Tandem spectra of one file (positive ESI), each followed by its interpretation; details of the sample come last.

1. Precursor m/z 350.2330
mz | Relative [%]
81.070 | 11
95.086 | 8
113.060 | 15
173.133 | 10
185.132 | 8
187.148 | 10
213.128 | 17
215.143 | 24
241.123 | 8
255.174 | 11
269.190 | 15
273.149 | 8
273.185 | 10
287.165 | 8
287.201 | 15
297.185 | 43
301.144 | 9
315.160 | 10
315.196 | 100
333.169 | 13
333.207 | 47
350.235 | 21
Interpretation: Ion C20H32NO4+, likely [M+NH4]+ of C20H28O4; structure open. Retention 9.4 min.
Assigned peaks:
- 81.070 = C6H9+
- 95.086 = C7H11+
- 113.060 = C6H9O2+
- 173.133 = C13H17+ loss of C7H15NO4
- 185.132 = C14H17+ loss of C6H15NO4
- 187.148 = C14H19+ loss of C6H13NO4
- 215.143 = C15H19O+ loss of C5H13NO3
- 255.174 = C18H23O+ loss of C2H9NO3
- 269.190 = C19H25O+ loss of CH7NO3
- 273.149 = C17H21O3+ loss of C3H11NO
- 273.185 = C18H25O2+ loss of C2H7NO2
- 287.165 = C18H23O3+ loss of C2H9NO
- 287.201 = C19H27O2+ loss of CH5NO2
- 297.185 = C20H25O2+ loss of 2 H2O + NH3
- 315.196 = C20H27O3+ loss of H2O + NH3
- 333.207 = C20H29O4+ loss of NH3
- 350.235 = C20H32NO4+ precursor

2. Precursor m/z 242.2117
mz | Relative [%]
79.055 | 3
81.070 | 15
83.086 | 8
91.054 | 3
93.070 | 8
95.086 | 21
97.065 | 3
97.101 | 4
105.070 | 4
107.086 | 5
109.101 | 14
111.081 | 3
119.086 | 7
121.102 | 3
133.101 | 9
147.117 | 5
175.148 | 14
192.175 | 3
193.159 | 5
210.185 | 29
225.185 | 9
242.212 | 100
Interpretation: Ion formula C14H28NO2+; adduct and structure open. Retention 9.2 min.
Assigned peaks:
- 79.055 = C6H7+ loss of C8H21NO2
- 81.070 = C6H9+ loss of C8H19NO2
- 83.086 = C6H11+ loss of C8H17NO2
- 91.054 = C7H7+ loss of C7H21NO2
- 93.070 = C7H9+ loss of C7H19NO2
- 95.086 = C7H11+ loss of C7H17NO2
- 97.065 = C6H9O+ loss of C8H19NO
- 97.101 = C7H13+ loss of C7H15NO2
- 105.070 = C8H9+ loss of C6H19NO2
- 107.086 = C8H11+ loss of C6H17NO2
- 109.101 = C8H13+ loss of C6H15NO2
- 111.081 = C7H11O+ loss of C7H17NO
- 119.086 = C9H11+ loss of C5H17NO2
- 121.102 = C9H13+ loss of C5H15NO2
- 133.101 = C10H13+ loss of C4H15NO2
- 147.117 = C11H15+ loss of C3H13NO2
- 175.148 = C13H19+ loss of CH9NO2
- 192.175 = C13H22N+ loss of CH6O2
- 193.159 = C13H21O+ loss of CH7NO
- 210.185 = C13H24NO+ loss of CH4O
- 225.185 = C14H25O2+ loss of NH3
- 242.212 = C14H28NO2+ precursor

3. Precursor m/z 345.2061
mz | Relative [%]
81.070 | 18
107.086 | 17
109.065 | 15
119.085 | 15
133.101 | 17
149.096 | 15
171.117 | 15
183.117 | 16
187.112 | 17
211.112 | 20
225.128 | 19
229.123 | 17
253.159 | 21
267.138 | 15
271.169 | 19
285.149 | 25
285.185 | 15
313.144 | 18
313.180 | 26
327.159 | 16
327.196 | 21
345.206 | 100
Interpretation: Ion formula C21H29O4+; adduct and structure open. Retention 9.3 min.
Assigned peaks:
- 81.070 = C6H9+
- 107.086 = C8H11+
- 109.065 = C7H9O+
- 119.085 = C9H11+
- 133.101 = C10H13+
- 149.096 = C10H13O+ loss of C11H16O3
- 171.117 = C13H15+ loss of C8H14O4
- 183.117 = C14H15+ loss of C7H14O4
- 187.112 = C13H15O+ loss of C8H14O3
- 211.112 = C15H15O+ loss of C6H14O3
- 225.128 = C16H17O+ loss of C5H12O3
- 229.123 = C15H17O2+ loss of C6H12O2
- 253.159 = C18H21O+ loss of C3H8O3
- 267.138 = C18H19O2+ loss of C3H10O2
- 271.169 = C18H23O2+ loss of C3H6O2
- 285.149 = C18H21O3+ loss of C3H8O
- 285.185 = C19H25O2+ loss of C2H4O2
- 313.180 = C20H25O3+ loss of CH4O
- 327.196 = C21H27O3+ loss of H2O
- 345.206 = C21H29O4+ precursor

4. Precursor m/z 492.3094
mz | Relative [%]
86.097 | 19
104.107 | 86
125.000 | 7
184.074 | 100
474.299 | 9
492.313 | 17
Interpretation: Lipid: LPC 16:2 (C24H46NO7P, [M+H]+). Retention 9.3 min.
Assigned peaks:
- 86.097 = C5H12N+
- 104.107 = C5H14NO+
- 125.000 = C2H6O4P+
- 184.074 = C5H15NO4P+
- 474.299 = C24H45NO6P+ loss of H2O
- 492.313 = C24H47NO7P+ precursor

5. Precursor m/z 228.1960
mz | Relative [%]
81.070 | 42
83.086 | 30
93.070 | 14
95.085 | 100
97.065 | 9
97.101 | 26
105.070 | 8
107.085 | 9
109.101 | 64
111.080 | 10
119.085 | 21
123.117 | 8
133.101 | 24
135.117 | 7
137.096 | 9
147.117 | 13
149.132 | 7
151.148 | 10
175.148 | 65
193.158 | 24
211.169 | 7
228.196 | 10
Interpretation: Ion formula C13H26NO2+; adduct and structure open. Retention 9.2 min.
Assigned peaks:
- 81.070 = C6H9+ loss of C7H17NO2
- 83.086 = C6H11+ loss of C7H15NO2
- 93.070 = C7H9+ loss of C6H17NO2
- 95.085 = C7H11+ loss of C6H15NO2
- 97.065 = C6H9O+ loss of C7H17NO
- 97.101 = C7H13+ loss of C6H13NO2
- 105.070 = C8H9+ loss of C5H17NO2
- 107.085 = C8H11+ loss of C5H15NO2
- 109.101 = C8H13+ loss of C5H13NO2
- 111.080 = C7H11O+ loss of C6H15NO
- 119.085 = C9H11+ loss of C4H15NO2
- 123.117 = C9H15+ loss of C4H11NO2
- 133.101 = C10H13+ loss of C3H13NO2
- 135.117 = C10H15+ loss of C3H11NO2
- 147.117 = C11H15+ loss of C2H11NO2
- 149.132 = C11H17+ loss of C2H9NO2
- 151.148 = C11H19+ loss of C2H7NO2
- 175.148 = C13H19+ loss of 2 H2O + NH3
- 193.158 = C13H21O+ loss of H2O + NH3
- 211.169 = C13H23O2+ loss of NH3
- 228.196 = C13H26NO2+ precursor

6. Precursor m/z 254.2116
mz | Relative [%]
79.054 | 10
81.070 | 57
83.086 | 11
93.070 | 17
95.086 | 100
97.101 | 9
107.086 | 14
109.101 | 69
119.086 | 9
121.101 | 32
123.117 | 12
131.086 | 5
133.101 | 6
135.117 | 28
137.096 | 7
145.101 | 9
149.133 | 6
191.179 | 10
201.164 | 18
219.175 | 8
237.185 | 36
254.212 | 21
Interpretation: Ion formula C15H28NO2+; adduct and structure open. Retention 9.1 min.
Assigned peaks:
- 79.054 = C6H7+ loss of C9H21NO2
- 81.070 = C6H9+ loss of C9H19NO2
- 83.086 = C6H11+ loss of C9H17NO2
- 93.070 = C7H9+ loss of C8H19NO2
- 95.086 = C7H11+ loss of C8H17NO2
- 97.101 = C7H13+ loss of C8H15NO2
- 107.086 = C8H11+ loss of C7H17NO2
- 109.101 = C8H13+ loss of C7H15NO2
- 119.086 = C9H11+ loss of C6H17NO2
- 121.101 = C9H13+ loss of C6H15NO2
- 123.117 = C9H15+ loss of C6H13NO2
- 131.086 = C10H11+ loss of C5H17NO2
- 133.101 = C10H13+ loss of C5H15NO2
- 135.117 = C10H15+ loss of C5H13NO2
- 137.096 = C9H13O+ loss of C6H15NO
- 149.133 = C11H17+ loss of C4H11NO2
- 191.179 = C14H23+ loss of CH5NO2
- 201.164 = C15H21+ loss of 2 H2O + NH3
- 219.175 = C15H23O+ loss of H2O + NH3
- 237.185 = C15H25O2+ loss of NH3
- 254.212 = C15H28NO2+ precursor

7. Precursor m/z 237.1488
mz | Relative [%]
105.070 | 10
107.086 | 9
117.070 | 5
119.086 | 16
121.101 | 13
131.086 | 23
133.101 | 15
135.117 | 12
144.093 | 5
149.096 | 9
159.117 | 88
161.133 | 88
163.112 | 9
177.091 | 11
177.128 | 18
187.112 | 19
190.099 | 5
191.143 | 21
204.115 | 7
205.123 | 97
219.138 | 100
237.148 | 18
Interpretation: Ion C14H21O3+, likely [M+H]+ of C14H20O3; structure open. Retention 9.4 min.
Assigned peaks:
- 105.070 = C8H9+ loss of C6H12O3
- 107.086 = C8H11+ loss of C6H10O3
- 117.070 = C9H9+ loss of C5H12O3
- 119.086 = C9H11+ loss of C5H10O3
- 121.101 = C9H13+ loss of C5H8O3
- 131.086 = C10H11+ loss of C4H10O3
- 133.101 = C10H13+ loss of C4H8O3
- 135.117 = C10H15+ loss of C4H6O3
- 149.096 = C10H13O+ loss of C4H8O2
- 159.117 = C12H15+ loss of C2H6O3
- 161.133 = C12H17+ loss of C2H4O3
- 163.112 = C11H15O+ loss of C3H6O2
- 177.091 = C11H13O2+ loss of C3H8O
- 177.128 = C12H17O+ loss of C2H4O2
- 187.112 = C13H15O+ loss of CH6O2
- 191.143 = C13H19O+ loss of CH2O2
- 205.123 = C13H17O2+ loss of CH4O
- 219.138 = C14H19O2+ loss of H2O
- 237.148 = C14H21O3+ precursor

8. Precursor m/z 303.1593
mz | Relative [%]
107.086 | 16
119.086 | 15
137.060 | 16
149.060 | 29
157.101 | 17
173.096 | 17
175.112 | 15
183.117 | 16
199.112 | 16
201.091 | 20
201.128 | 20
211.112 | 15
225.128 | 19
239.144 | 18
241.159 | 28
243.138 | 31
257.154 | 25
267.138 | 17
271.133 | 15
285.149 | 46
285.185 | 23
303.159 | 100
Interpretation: Ion formula C18H23O4+; adduct and structure open. Retention 9.1 min.
Assigned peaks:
- 107.086 = C8H11+ loss of C10H12O4
- 119.086 = C9H11+ loss of C9H12O4
- 137.060 = C8H9O2+ loss of C10H14O2
- 149.060 = C9H9O2+ loss of C9H14O2
- 157.101 = C12H13+ loss of C6H10O4
- 173.096 = C12H13O+ loss of C6H10O3
- 175.112 = C12H15O+ loss of C6H8O3
- 183.117 = C14H15+ loss of C4H8O4
- 199.112 = C14H15O+ loss of C4H8O3
- 201.091 = C13H13O2+ loss of C5H10O2
- 201.128 = C14H17O+ loss of C4H6O3
- 211.112 = C15H15O+ loss of C3H8O3
- 225.128 = C16H17O+ loss of C2H6O3
- 239.144 = C17H19O+ loss of CH2O2 + H2O
- 241.159 = C17H21O+ loss of CH2O3
- 243.138 = C16H19O2+ loss of C2H4O2
- 257.154 = C17H21O2+ loss of CH2O2
- 267.138 = C18H19O2+ loss of 2 H2O
- 271.133 = C17H19O3+ loss of CH4O
- 285.149 = C18H21O3+ loss of H2O
- 303.159 = C18H23O4+ precursor

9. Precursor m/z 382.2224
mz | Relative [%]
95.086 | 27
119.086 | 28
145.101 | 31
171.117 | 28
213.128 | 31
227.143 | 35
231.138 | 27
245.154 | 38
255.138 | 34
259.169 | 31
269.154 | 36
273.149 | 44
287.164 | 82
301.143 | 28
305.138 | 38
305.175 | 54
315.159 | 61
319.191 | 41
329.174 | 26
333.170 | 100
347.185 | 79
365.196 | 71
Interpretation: Ion C20H32NO6+, likely [M+NH4]+ of C20H28O6; structure open. Retention 9.3 min.
Assigned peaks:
- 95.086 = C7H11+
- 119.086 = C9H11+
- 145.101 = C11H13+
- 171.117 = C13H15+
- 231.138 = C15H19O2+ loss of C5H13NO4
- 245.154 = C16H21O2+ loss of C4H11NO4
- 255.138 = C17H19O2+ loss of C3H13NO4
- 259.169 = C17H23O2+ loss of C3H9NO4
- 269.154 = C18H21O2+ loss of C2H11NO4
- 273.149 = C17H21O3+ loss of C3H11NO3
- 287.164 = C18H23O3+ loss of C2H9NO3
- 301.143 = C18H21O4+ loss of C2H11NO2
- 305.138 = C17H21O5+ loss of C3H11NO
- 305.175 = C18H25O4+ loss of C2H7NO2
- 315.159 = C19H23O4+ loss of CH9NO2
- 319.191 = C19H27O4+ loss of CH5NO2
- 329.174 = C20H25O4+ loss of 2 H2O + NH3
- 333.170 = C19H25O5+ loss of CH7NO
- 347.185 = C20H27O5+ loss of H2O + NH3
- 365.196 = C20H29O6+ loss of NH3

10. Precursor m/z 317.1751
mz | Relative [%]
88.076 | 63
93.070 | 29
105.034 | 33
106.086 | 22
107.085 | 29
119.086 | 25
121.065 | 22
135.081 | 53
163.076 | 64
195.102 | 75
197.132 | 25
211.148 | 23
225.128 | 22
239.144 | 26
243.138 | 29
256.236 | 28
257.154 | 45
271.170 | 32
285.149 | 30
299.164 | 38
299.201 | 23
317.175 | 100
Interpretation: Ion formula C19H25O4+; adduct and structure open. Retention 9.4 min.
Assigned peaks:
- 93.070 = C7H9+
- 105.034 = C7H5O+
- 107.085 = C8H11+
- 119.086 = C9H11+ loss of C10H14O4
- 121.065 = C8H9O+ loss of C11H16O3
- 135.081 = C9H11O+ loss of C10H14O3
- 163.076 = C10H11O2+ loss of C9H14O2
- 195.102 = C11H15O3+ loss of C8H10O
- 197.132 = C15H17+ loss of C4H8O4
- 211.148 = C16H19+ loss of C3H6O4
- 225.128 = C16H17O+ loss of C3H8O3
- 239.144 = C17H19O+ loss of C2H6O3
- 243.138 = C16H19O2+ loss of C3H6O2
- 257.154 = C17H21O2+ loss of C2H4O2
- 271.170 = C18H23O2+ loss of CH2O2
- 285.149 = C18H21O3+ loss of CH4O
- 299.164 = C19H23O3+ loss of H2O
- 317.175 = C19H25O4+ precursor

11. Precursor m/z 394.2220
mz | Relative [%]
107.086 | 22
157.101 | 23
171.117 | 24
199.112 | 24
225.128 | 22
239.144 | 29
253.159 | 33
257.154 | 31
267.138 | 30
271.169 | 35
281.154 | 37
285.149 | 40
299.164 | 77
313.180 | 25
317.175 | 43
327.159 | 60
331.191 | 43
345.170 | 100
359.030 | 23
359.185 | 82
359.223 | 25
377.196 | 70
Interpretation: Ion C21H32NO6+, likely [M+NH4]+ of C21H28O6; structure open. Retention 9.3 min.
Assigned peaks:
- 107.086 = C8H11+
- 157.101 = C12H13+
- 171.117 = C13H15+
- 199.112 = C14H15O+ loss of C7H17NO5
- 253.159 = C18H21O+ loss of C3H11NO5
- 257.154 = C17H21O2+ loss of C4H11NO4
- 267.138 = C18H19O2+ loss of C3H13NO4
- 271.169 = C18H23O2+ loss of C3H9NO4
- 281.154 = C19H21O2+ loss of C2H11NO4
- 285.149 = C18H21O3+ loss of C3H11NO3
- 299.164 = C19H23O3+ loss of C2H9NO3
- 313.180 = C20H25O3+ loss of CH7NO3
- 317.175 = C19H25O4+ loss of C2H7NO2
- 327.159 = C20H23O4+ loss of CH9NO2
- 331.191 = C20H27O4+ loss of CH5NO2
- 345.170 = C20H25O5+ loss of CH7NO
- 359.185 = C21H27O5+ loss of H2O + NH3
- 377.196 = C21H29O6+ loss of NH3

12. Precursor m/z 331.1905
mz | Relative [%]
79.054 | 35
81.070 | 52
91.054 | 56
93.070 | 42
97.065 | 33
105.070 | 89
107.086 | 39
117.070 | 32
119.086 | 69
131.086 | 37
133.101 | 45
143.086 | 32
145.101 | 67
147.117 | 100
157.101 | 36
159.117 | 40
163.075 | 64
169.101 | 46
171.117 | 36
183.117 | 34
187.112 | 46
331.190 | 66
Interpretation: Ion formula C20H27O4+; adduct and structure open. Co-elutes with scan 11, which gives this ion as a fragment: possibly formed in the source. Retention 9.3 min.
Assigned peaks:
- 79.054 = C6H7+
- 81.070 = C6H9+
- 91.054 = C7H7+
- 93.070 = C7H9+
- 97.065 = C6H9O+
- 105.070 = C8H9+
- 107.086 = C8H11+
- 117.070 = C9H9+
- 119.086 = C9H11+
- 131.086 = C10H11+
- 133.101 = C10H13+ loss of C10H14O4
- 143.086 = C11H11+ loss of C9H16O4
- 145.101 = C11H13+ loss of C9H14O4
- 147.117 = C11H15+ loss of C9H12O4
- 157.101 = C12H13+ loss of C8H14O4
- 159.117 = C12H15+ loss of C8H12O4
- 163.075 = C10H11O2+ loss of C10H16O2
- 169.101 = C13H13+ loss of C7H14O4
- 171.117 = C13H15+ loss of C7H12O4
- 183.117 = C14H15+ loss of C6H12O4
- 187.112 = C13H15O+ loss of C7H12O3
- 331.190 = C20H27O4+ precursor

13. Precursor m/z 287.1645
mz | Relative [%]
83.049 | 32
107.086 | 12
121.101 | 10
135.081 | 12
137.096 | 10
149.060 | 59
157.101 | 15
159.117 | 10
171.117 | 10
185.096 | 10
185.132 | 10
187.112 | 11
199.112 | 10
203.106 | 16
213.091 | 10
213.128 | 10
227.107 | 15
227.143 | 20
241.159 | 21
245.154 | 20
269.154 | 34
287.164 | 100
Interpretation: Ion formula C18H23O3+; adduct and structure open. Retention 9.1 min.
Assigned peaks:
- 83.049 = C5H7O+
- 107.086 = C8H11+ loss of C10H12O3
- 121.101 = C9H13+ loss of C9H10O3
- 135.081 = C9H11O+ loss of C9H12O2
- 137.096 = C9H13O+ loss of C9H10O2
- 149.060 = C9H9O2+ loss of C9H14O
- 157.101 = C12H13+ loss of C6H10O3
- 159.117 = C12H15+ loss of C6H8O3
- 171.117 = C13H15+ loss of C5H8O3
- 185.096 = C13H13O+ loss of C5H10O2
- 185.132 = C14H17+ loss of C4H6O3
- 187.112 = C13H15O+ loss of C5H8O2
- 199.112 = C14H15O+ loss of C4H8O2
- 203.106 = C13H15O2+ loss of C5H8O
- 213.091 = C14H13O2+ loss of C4H10O
- 213.128 = C15H17O+ loss of C3H6O2
- 227.107 = C15H15O2+ loss of C3H8O
- 227.143 = C16H19O+ loss of C2H4O2
- 241.159 = C17H21O+ loss of CH2O2
- 245.154 = C16H21O2+ loss of C2H2O
- 269.154 = C18H21O2+ loss of H2O
- 287.164 = C18H23O3+ precursor

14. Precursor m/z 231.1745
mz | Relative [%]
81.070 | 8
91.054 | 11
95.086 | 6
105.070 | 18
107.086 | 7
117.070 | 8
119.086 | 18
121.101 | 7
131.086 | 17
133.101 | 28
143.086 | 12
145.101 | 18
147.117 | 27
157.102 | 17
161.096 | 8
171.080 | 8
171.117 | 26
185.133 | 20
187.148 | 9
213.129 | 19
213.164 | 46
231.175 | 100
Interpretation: Ion formula C16H23O+; adduct and structure open. Retention 9.1 min.
Assigned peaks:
- 81.070 = C6H9+ loss of C10H14O
- 91.054 = C7H7+ loss of C9H16O
- 95.086 = C7H11+ loss of C9H12O
- 105.070 = C8H9+ loss of C8H14O
- 107.086 = C8H11+ loss of C8H12O
- 117.070 = C9H9+ loss of C7H14O
- 119.086 = C9H11+ loss of C7H12O
- 121.101 = C9H13+ loss of C7H10O
- 131.086 = C10H11+ loss of C6H12O
- 133.101 = C10H13+ loss of C6H10O
- 143.086 = C11H11+ loss of C5H12O
- 145.101 = C11H13+ loss of C5H10O
- 147.117 = C11H15+ loss of C5H8O
- 157.102 = C12H13+ loss of C4H10O
- 161.096 = C11H13O+ loss of C5H10
- 171.117 = C13H15+ loss of C3H8O
- 185.133 = C14H17+ loss of C2H6O
- 187.148 = C14H19+ loss of C2H4O
- 213.164 = C16H21+ loss of H2O
- 231.175 = C16H23O+ precursor

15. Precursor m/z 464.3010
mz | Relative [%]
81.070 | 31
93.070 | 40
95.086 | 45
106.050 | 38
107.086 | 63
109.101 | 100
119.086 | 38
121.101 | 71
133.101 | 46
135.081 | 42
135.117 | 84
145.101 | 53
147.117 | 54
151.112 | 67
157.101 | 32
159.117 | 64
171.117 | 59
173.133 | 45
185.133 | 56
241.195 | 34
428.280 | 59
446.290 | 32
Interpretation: Ion formula C26H42NO6+; adduct and structure open. Retention 9.2 min.
Assigned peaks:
- 81.070 = C6H9+
- 93.070 = C7H9+
- 95.086 = C7H11+
- 106.050 = C3H8NO3+
- 107.086 = C8H11+
- 109.101 = C8H13+
- 119.086 = C9H11+
- 121.101 = C9H13+
- 133.101 = C10H13+
- 135.081 = C9H11O+
- 135.117 = C10H15+
- 145.101 = C11H13+
- 147.117 = C11H15+
- 151.112 = C10H15O+
- 157.101 = C12H13+
- 159.117 = C12H15+
- 171.117 = C13H15+
- 173.133 = C13H17+
- 185.133 = C14H17+
- 241.195 = C18H25+
- 428.280 = C26H38NO4+ loss of 2 H2O
- 446.290 = C26H40NO5+ loss of H2O

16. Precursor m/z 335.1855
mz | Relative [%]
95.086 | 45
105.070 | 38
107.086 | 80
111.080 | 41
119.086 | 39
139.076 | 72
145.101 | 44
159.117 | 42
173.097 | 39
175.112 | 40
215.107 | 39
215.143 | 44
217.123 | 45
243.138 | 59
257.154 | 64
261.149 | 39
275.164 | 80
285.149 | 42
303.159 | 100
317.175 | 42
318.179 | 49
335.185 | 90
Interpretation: Ion formula C19H27O5+; adduct and structure open. Retention 9.3 min.
Assigned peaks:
- 95.086 = C7H11+
- 105.070 = C8H9+
- 107.086 = C8H11+
- 111.080 = C7H11O+
- 119.086 = C9H11+
- 139.076 = C8H11O2+ loss of C11H16O3
- 145.101 = C11H13+ loss of C8H14O5
- 159.117 = C12H15+ loss of C7H12O5
- 173.097 = C12H13O+ loss of C7H14O4
- 175.112 = C12H15O+ loss of C7H12O4
- 215.107 = C14H15O2+ loss of C5H12O3
- 215.143 = C15H19O+ loss of C4H8O4
- 217.123 = C14H17O2+ loss of C5H10O3
- 243.138 = C16H19O2+ loss of C3H8O3
- 257.154 = C17H21O2+ loss of C2H6O3
- 261.149 = C16H21O3+ loss of C3H6O2
- 275.164 = C17H23O3+ loss of C2H4O2
- 285.149 = C18H21O3+ loss of CH6O2
- 303.159 = C18H23O4+ loss of CH4O
- 317.175 = C19H25O4+ loss of H2O
- 335.185 = C19H27O5+ precursor

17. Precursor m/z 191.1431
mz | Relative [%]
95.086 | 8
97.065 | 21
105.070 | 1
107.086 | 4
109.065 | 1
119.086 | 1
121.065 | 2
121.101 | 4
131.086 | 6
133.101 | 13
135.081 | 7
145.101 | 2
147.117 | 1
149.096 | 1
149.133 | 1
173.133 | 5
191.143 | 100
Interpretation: Ion C13H19O+, likely [M+H]+ of C13H18O; structure open. Retention 9.3 min.
Chance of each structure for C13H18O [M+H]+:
- 4a,5,6-trimethyl-3,4,5,6-tetrahydronaphthalen-2-one, CC1C=CC2=CC(=O)CCC2(C)C1C 0.11
- 4a,6,6-trimethyl-4,5-dihydro-3H-naphthalen-2-one, CC1(C)C=CC2=CC(=O)CCC2(C)C1 0.11
- other 0.78
Assigned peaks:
- 95.086 = C7H11+ loss of C6H8O
- 97.065 = C6H9O+ loss of C7H10
- 105.070 = C8H9+ loss of C5H10O
- 107.086 = C8H11+ loss of C5H8O
- 109.065 = C7H9O+ loss of C6H10
- 119.086 = C9H11+ loss of C4H8O
- 121.065 = C8H9O+ loss of C5H10
- 121.101 = C9H13+ loss of C4H6O
- 131.086 = C10H11+ loss of C3H8O
- 133.101 = C10H13+ loss of C3H6O
- 135.081 = C9H11O+ loss of C4H8
- 145.101 = C11H13+ loss of C2H6O
- 147.117 = C11H15+ loss of C2H4O
- 149.096 = C10H13O+ loss of C3H6
- 149.133 = C11H17+ loss of C2H2O
- 173.133 = C13H17+ loss of H2O
- 191.143 = C13H19O+ precursor

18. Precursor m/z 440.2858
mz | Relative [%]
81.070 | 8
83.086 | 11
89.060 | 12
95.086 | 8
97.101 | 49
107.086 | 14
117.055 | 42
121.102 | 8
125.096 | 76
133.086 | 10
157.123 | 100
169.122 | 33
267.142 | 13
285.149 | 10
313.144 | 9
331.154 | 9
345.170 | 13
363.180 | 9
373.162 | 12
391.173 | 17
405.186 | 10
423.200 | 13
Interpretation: Ion C20H42NO9+, likely [M+NH4]+ of C20H38O9; structure open. Retention 9.1 min.
Assigned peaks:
- 81.070 = C6H9+
- 83.086 = C6H11+
- 89.060 = C4H9O2+
- 95.086 = C7H11+
- 97.101 = C7H13+
- 107.086 = C8H11+
- 117.055 = C5H9O3+
- 121.102 = C9H13+
- 125.096 = C8H13O+
- 133.086 = C6H13O3+
- 157.123 = C9H17O2+
- 169.122 = C10H17O2+

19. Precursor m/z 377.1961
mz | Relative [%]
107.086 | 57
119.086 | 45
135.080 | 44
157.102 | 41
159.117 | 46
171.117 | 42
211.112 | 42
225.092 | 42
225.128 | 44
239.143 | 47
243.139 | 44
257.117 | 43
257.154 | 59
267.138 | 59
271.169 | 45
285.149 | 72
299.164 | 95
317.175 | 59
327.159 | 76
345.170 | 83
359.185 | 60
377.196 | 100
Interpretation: Ion formula C21H29O6+; adduct and structure open. Retention 9.2 min.
Assigned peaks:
- 107.086 = C8H11+
- 119.086 = C9H11+
- 135.080 = C9H11O+
- 157.102 = C12H13+
- 159.117 = C12H15+
- 171.117 = C13H15+
- 211.112 = C15H15O+ loss of C6H14O5
- 225.128 = C16H17O+ loss of C5H12O5
- 239.143 = C17H19O+ loss of C4H10O5
- 243.139 = C16H19O2+ loss of C5H10O4
- 257.117 = C16H17O3+ loss of C5H12O3
- 257.154 = C17H21O2+ loss of C4H8O4
- 267.138 = C18H19O2+ loss of C3H10O4
- 271.169 = C18H23O2+ loss of C3H6O4
- 285.149 = C18H21O3+ loss of C3H8O3
- 299.164 = C19H23O3+ loss of C2H6O3
- 317.175 = C19H25O4+ loss of C2H4O2
- 327.159 = C20H23O4+ loss of CH6O2
- 345.170 = C20H25O5+ loss of CH4O
- 359.185 = C21H27O5+ loss of H2O
- 377.196 = C21H29O6+ precursor

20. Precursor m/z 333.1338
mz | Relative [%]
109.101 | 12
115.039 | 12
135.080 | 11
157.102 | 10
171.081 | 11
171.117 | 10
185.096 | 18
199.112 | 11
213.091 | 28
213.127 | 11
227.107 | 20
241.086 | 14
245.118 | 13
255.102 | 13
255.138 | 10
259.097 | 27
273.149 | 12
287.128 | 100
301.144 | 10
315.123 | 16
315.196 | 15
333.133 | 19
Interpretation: Ion C18H21O6+, likely [M+H]+ of C18H20O6; structure open. Retention 9.4 min.
Assigned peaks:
- 109.101 = C8H13+
- 115.039 = C5H7O3+
- 135.080 = C9H11O+ loss of C9H10O5
- 157.102 = C12H13+ loss of C6H8O6
- 171.081 = C12H11O+ loss of C6H10O5
- 171.117 = C13H15+ loss of C5H6O6
- 185.096 = C13H13O+ loss of C5H8O5
- 199.112 = C14H15O+ loss of C4H6O5
- 213.091 = C14H13O2+ loss of C4H8O4
- 213.127 = C15H17O+ loss of C3H4O5
- 227.107 = C15H15O2+ loss of C3H6O4
- 241.086 = C15H13O3+ loss of C3H8O3
- 245.118 = C15H17O3+ loss of C3H4O3
- 255.102 = C16H15O3+ loss of C2H6O3
- 255.138 = C17H19O2+ loss of CH2O4
- 259.097 = C15H15O4+ loss of C3H6O2
- 287.128 = C17H19O4+ loss of CH2O2
- 315.123 = C18H19O5+ loss of H2O
- 333.133 = C18H21O6+ precursor

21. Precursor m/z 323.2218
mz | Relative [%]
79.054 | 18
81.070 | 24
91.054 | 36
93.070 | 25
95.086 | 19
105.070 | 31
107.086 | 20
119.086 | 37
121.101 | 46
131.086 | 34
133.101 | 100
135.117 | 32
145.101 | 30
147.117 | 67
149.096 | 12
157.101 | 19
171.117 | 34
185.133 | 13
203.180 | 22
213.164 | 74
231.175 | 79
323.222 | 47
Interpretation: Ion formula C19H31O4+; adduct and structure open. Retention 9.1 min.
Assigned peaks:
- 79.054 = C6H7+
- 81.070 = C6H9+
- 91.054 = C7H7+
- 93.070 = C7H9+
- 95.086 = C7H11+
- 105.070 = C8H9+
- 107.086 = C8H11+
- 119.086 = C9H11+
- 121.101 = C9H13+
- 131.086 = C10H11+ loss of C9H20O4
- 133.101 = C10H13+ loss of C9H18O4
- 135.117 = C10H15+ loss of C9H16O4
- 145.101 = C11H13+ loss of C8H18O4
- 147.117 = C11H15+ loss of C8H16O4
- 149.096 = C10H13O+ loss of C9H18O3
- 157.101 = C12H13+ loss of C7H18O4
- 171.117 = C13H15+ loss of C6H16O4
- 203.180 = C15H23+ loss of C4H8O4
- 213.164 = C16H21+ loss of C3H10O4
- 231.175 = C16H23O+ loss of C3H8O3
- 323.222 = C19H31O4+ precursor

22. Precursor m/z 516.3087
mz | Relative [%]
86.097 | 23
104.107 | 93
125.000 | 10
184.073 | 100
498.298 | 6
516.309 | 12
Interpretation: [M+H]+ of LPC 18:4, C26H46NO7P (rule-based lipid annotation). Retention 9.3 min.
Assigned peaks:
- 86.097 = C5H12N+
- 104.107 = C5H14NO+
- 125.000 = C2H6O4P+
- 184.073 = C5H15NO4P+
- 498.298 = C26H45NO6P+ loss of H2O
- 516.309 = C26H47NO7P+ precursor

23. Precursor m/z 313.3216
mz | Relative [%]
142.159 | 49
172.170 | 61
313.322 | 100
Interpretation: Ion C19H41N2O+, likely [M+H]+ of C19H40N2O; structure open. Likely class: Carboxylic acids and derivatives. Retention 9.1 min.
Chance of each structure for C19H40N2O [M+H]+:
- CCCCCCCCNCCC(=O)NCCCCCCCC (in silico) 0.10
- other 0.90
Assigned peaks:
- 142.159 = C9H20N+ loss of C10H21NO
- 172.170 = C10H22NO+ loss of C9H19N
- 313.322 = C19H41N2O+ precursor

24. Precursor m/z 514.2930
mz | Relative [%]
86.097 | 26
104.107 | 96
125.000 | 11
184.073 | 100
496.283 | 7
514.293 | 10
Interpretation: Lipid: LPC 18:5 (C26H44NO7P, [M+H]+). Retention 9.2 min.
Assigned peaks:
- 86.097 = C5H12N+
- 104.107 = C5H14NO+
- 125.000 = C2H6O4P+
- 184.073 = C5H15NO4P+
- 496.283 = C26H43NO6P+ loss of H2O
- 514.293 = C26H45NO7P+ precursor

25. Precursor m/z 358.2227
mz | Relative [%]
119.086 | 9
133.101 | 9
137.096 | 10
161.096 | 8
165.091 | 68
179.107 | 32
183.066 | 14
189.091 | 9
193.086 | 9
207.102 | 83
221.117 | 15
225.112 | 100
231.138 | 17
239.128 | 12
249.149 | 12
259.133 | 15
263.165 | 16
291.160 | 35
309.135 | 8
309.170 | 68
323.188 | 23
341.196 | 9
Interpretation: Ion C18H32NO6+, likely [M+NH4]+ of C18H28O6; structure open. Retention 9.3 min.
Assigned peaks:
- 119.086 = C9H11+
- 133.101 = C10H13+
- 137.096 = C9H13O+
- 161.096 = C11H13O+ loss of C7H19NO5
- 165.091 = C10H13O2+ loss of C8H19NO4
- 179.107 = C11H15O2+ loss of C7H17NO4
- 183.066 = C9H11O4+ loss of C9H21NO2
- 189.091 = C12H13O2+ loss of C6H19NO4
- 193.086 = C11H13O3+ loss of C7H19NO3
- 225.112 = C12H17O4+ loss of C6H15NO2
- 231.138 = C15H19O2+ loss of C3H13NO4
- 239.128 = C13H19O4+ loss of C5H13NO2
- 249.149 = C15H21O3+ loss of C3H11NO3
- 259.133 = C16H19O3+ loss of C2H13NO3
- 263.165 = C16H23O3+ loss of C2H9NO3
- 291.160 = C17H23O4+ loss of CH9NO2
- 309.170 = C17H25O5+ loss of CH7NO
- 341.196 = C18H29O6+ loss of NH3

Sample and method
Source given for the study: Ocean Environmental Samples
Acquired on: Q Exactive
Study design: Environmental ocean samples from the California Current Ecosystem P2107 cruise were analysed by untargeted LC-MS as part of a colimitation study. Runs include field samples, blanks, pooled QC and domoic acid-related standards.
Method: Q Exactive
Project: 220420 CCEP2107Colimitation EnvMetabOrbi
